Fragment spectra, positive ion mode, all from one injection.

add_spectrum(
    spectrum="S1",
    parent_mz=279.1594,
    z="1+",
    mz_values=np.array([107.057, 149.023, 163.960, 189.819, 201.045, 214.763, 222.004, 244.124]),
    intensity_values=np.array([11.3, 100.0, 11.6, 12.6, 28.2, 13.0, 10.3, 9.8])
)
Ion C16H23O4+, likely [M+H]+ of C16H22O4; structure open. Likely class: Benzene and substituted derivatives. It comes off at 5 s.
Peaks:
- m/z 149.023 C8H5O3+
Possible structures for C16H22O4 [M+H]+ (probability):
- Octyl hydrogen phthalate, CCCCCCCCOC(=O)c1ccccc1C(=O)O (0.20)
- Dibutyl phthalate, CCCCOC(=O)c1ccccc1C(=O)OCCCC (0.05)
- Diisobutyl phthalate, CC(C)COC(=O)c1ccccc1C(=O)OCC(C)C (0.05)
- none of these (0.70)

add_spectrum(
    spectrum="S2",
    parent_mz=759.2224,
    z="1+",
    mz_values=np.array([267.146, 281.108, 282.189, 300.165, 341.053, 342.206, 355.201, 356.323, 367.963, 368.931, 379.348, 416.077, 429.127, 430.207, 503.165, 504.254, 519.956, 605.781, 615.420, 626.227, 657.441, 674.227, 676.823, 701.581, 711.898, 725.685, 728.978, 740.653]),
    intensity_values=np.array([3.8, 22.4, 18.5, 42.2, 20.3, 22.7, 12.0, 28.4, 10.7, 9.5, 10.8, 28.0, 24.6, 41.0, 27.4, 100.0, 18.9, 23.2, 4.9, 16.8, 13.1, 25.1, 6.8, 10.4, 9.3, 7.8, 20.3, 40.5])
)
No confident match or formula. It comes off at 93 s.

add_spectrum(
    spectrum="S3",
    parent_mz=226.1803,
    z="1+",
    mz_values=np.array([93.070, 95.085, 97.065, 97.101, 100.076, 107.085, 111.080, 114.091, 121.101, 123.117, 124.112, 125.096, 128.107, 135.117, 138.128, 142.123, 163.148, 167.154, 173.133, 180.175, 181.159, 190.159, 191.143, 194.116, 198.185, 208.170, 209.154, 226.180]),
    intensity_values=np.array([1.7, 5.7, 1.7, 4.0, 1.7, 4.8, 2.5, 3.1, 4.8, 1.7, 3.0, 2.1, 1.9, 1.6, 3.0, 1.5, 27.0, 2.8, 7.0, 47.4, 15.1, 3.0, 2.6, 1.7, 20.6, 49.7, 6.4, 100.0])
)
The ion is C13H24NO2+. It comes off at 196 s.
Peaks:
- m/z 226.180 C13H24NO2+ precursor
- m/z 209.154 C13H21O2+
- m/z 208.170 C13H22NO+
- m/z 198.185 C12H24NO+
- m/z 191.143 C13H19O+
- m/z 190.159 C13H20N+
- m/z 181.159 C12H21O+
- m/z 180.175 C12H22N+
- m/z 173.133 C13H17+
- m/z 163.148 C12H19+
- m/z 138.128 C9H16N+
- m/z 125.096 C8H13O+
- m/z 124.112 C8H14N+
- m/z 121.101 C9H13+
- m/z 114.091 C6H12NO+
- m/z 111.080 C7H11O+
- m/z 107.085 C8H11+
- m/z 97.101 C7H13+
- m/z 95.085 C7H11+

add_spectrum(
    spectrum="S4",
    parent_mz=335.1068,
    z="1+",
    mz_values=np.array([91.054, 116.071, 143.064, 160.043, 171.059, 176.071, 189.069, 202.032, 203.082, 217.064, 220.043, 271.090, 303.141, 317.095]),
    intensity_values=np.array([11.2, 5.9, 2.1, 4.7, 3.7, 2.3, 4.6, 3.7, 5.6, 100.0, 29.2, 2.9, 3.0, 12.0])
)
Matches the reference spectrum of Penicillin G. Formula C16H18N2O4S, ion [M+H]+, structure CC1(C)SC2C(N=C(O)Cc3ccccc3)C(=O)N2C1C(=O)O. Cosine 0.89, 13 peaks. It comes off at 229 s.
Peaks:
- m/z 317.095 C16H17N2O3S+
- m/z 271.090 C15H15N2OS+
- m/z 220.043 C11H10NO2S+
- m/z 217.064 C8H13N2O3S+
- m/z 203.082 C11H11N2O2+
- m/z 176.071 C10H10NO2+
- m/z 171.059 C7H11N2OS+
- m/z 160.043 C6H10NO2S+
- m/z 143.064 C6H11N2S+
- m/z 116.071 C5H10NO2+
- m/z 91.054 C7H7+ benzyl/tropylium

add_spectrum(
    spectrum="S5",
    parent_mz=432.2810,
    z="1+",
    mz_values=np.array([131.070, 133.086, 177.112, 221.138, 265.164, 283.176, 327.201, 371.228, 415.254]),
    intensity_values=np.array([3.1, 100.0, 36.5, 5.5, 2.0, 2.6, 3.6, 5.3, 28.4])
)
[M+NH4]+ of C18H38O10: Nonaethylene glycol, OCCOCCOCCOCCOCCOCCOCCOCCOCCO, or an isomer much like it. It comes off at 231 s.
Peaks:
- m/z 415.254 C18H39O10+
- m/z 371.228 C16H35O9+
- m/z 221.138 C10H21O5+
- m/z 177.112 C8H17O4+
- m/z 133.086 C6H13O3+
Possible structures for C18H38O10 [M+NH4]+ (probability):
- Nonaethylene glycol, OCCOCCOCCOCCOCCOCCOCCOCCOCCO (0.50)
- none of these (0.50)

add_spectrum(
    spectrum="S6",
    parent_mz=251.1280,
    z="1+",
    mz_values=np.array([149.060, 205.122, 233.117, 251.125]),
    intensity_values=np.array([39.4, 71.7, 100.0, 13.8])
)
Ion C14H19O4+, likely [M+H]+ of C14H18O4; structure open. It comes off at 234 s.
Peaks:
- m/z 251.125 C14H19O4+ precursor
- m/z 233.117 C14H17O3+
- m/z 205.122 C13H17O2+
- m/z 149.060 C9H9O2+
Possible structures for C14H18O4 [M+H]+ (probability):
- 5-(4-ethoxyphenyl)-3-methyl-5-oxopentanoic acid, CCOc1ccc(C(=O)CC(C)CC(=O)O)cc1 (0.22)
- 6-(4-ethoxyphenyl)-6-oxohexanoic acid, CCOc1ccc(C(=O)CCCCC(=O)O)cc1 (0.17)
- none of these (0.61)

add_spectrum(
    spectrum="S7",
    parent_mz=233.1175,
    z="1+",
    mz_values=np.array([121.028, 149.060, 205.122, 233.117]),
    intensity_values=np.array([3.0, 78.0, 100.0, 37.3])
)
The ion is C14H17O3+. It comes off at 235 s.
Peaks:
- m/z 233.117 C14H17O3+ precursor
- m/z 205.122 C13H17O2+
- m/z 149.060 C9H9O2+

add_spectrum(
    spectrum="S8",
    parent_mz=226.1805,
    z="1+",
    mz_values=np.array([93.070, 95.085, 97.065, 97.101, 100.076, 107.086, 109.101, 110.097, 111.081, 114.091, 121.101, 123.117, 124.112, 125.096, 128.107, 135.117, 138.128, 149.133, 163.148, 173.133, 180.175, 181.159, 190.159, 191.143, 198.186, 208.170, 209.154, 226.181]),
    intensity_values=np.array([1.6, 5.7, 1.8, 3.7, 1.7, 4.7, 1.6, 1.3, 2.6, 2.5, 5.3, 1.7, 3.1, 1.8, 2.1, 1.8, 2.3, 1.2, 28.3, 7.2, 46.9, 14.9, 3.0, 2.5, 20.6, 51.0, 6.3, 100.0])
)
The ion is C13H24NO2+. It comes off at 259 s.
Peaks:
- m/z 226.181 C13H24NO2+ precursor
- m/z 209.154 C13H21O2+
- m/z 208.170 C13H22NO+
- m/z 198.186 C12H24NO+
- m/z 191.143 C13H19O+
- m/z 190.159 C13H20N+
- m/z 181.159 C12H21O+
- m/z 180.175 C12H22N+
- m/z 173.133 C13H17+
- m/z 163.148 C12H19+
- m/z 138.128 C9H16N+
- m/z 128.107 C7H14NO+
- m/z 124.112 C8H14N+
- m/z 121.101 C9H13+
- m/z 114.091 C6H12NO+
- m/z 111.081 C7H11O+
- m/z 107.086 C8H11+
- m/z 97.101 C7H13+
- m/z 95.085 C7H11+

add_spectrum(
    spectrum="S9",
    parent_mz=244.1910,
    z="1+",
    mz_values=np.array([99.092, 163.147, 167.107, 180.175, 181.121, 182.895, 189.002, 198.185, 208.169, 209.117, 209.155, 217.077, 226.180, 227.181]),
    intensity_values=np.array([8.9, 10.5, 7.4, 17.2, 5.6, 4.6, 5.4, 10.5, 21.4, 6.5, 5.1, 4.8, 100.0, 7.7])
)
Ion C13H26NO3+, likely [M+H]+ of C13H25NO3; structure open. It comes off at 262 s.
Peaks:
- m/z 226.180 C13H24NO2+
- m/z 209.155 C13H21O2+
- m/z 208.169 C13H22NO+
- m/z 198.185 C12H24NO+
- m/z 181.121 C11H17O2+
- m/z 180.175 C12H22N+
- m/z 167.107 C10H15O2+
Possible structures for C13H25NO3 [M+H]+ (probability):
- 13-amino-13-oxotridecanoic acid, NC(=O)CCCCCCCCCCCC(=O)O (in silico) (0.08)
- N-Undecanoylglycine, CCCCCCCCCCC(=O)NCC(=O)O (0.05)
- NCCCC(=O)CCCCCCCCC(=O)O (in silico) (0.04)
- none of these (0.83)

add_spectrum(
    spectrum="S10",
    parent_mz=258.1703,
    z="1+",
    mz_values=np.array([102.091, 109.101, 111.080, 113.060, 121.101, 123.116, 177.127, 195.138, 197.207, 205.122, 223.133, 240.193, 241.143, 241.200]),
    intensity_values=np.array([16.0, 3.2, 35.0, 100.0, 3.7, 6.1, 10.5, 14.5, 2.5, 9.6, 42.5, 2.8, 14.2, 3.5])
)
The ion is C13H24NO4+. It comes off at 319 s.
Peaks:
- m/z 241.143 C13H21O4+
- m/z 223.133 C13H19O3+
- m/z 205.122 C13H17O2+
- m/z 195.138 C12H19O2+
- m/z 177.127 C12H17O+
- m/z 123.116 C9H15+
- m/z 113.060 C6H9O2+
- m/z 111.080 C7H11O+

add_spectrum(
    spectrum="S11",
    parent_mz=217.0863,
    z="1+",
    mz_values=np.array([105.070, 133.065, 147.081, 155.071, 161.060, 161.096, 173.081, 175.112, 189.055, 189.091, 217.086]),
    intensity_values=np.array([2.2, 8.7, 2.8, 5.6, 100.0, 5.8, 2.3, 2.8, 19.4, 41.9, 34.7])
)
The ion is C13H13O3+. It comes off at 346 s.
Peaks:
- m/z 217.086 C13H13O3+ precursor
- m/z 189.091 C12H13O2+
- m/z 189.055 C11H9O3+
- m/z 161.096 C11H13O+
- m/z 161.060 C10H9O2+
- m/z 133.065 C9H9O+

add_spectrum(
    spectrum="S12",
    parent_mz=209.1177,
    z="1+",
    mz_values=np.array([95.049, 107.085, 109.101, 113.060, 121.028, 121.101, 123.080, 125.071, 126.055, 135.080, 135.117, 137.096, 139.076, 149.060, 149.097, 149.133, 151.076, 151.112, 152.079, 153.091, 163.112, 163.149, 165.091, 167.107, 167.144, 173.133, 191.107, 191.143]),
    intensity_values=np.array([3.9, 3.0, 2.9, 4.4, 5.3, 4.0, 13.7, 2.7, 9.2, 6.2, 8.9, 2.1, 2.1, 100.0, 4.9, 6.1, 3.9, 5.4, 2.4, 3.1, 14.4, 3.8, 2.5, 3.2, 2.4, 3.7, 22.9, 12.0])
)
The ion is C12H17O3+. It comes off at 347 s.
Peaks:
- m/z 191.107 C12H15O2+
- m/z 163.112 C11H15O+
- m/z 151.112 C10H15O+
- m/z 149.097 C10H13O+
- m/z 149.060 C9H9O2+
- m/z 135.117 C10H15+
- m/z 135.080 C9H11O+
- m/z 123.080 C8H11O+
- m/z 121.028 C7H5O2+
- m/z 113.060 C6H9O2+

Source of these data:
Organism: Homo sapiens
Instrument: LTQ Orbitrap Velos
Time: 24 h
Material: primary lung fibroblasts
Method: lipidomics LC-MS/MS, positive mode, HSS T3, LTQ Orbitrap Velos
Treatment: mock infection (no virus)
Title: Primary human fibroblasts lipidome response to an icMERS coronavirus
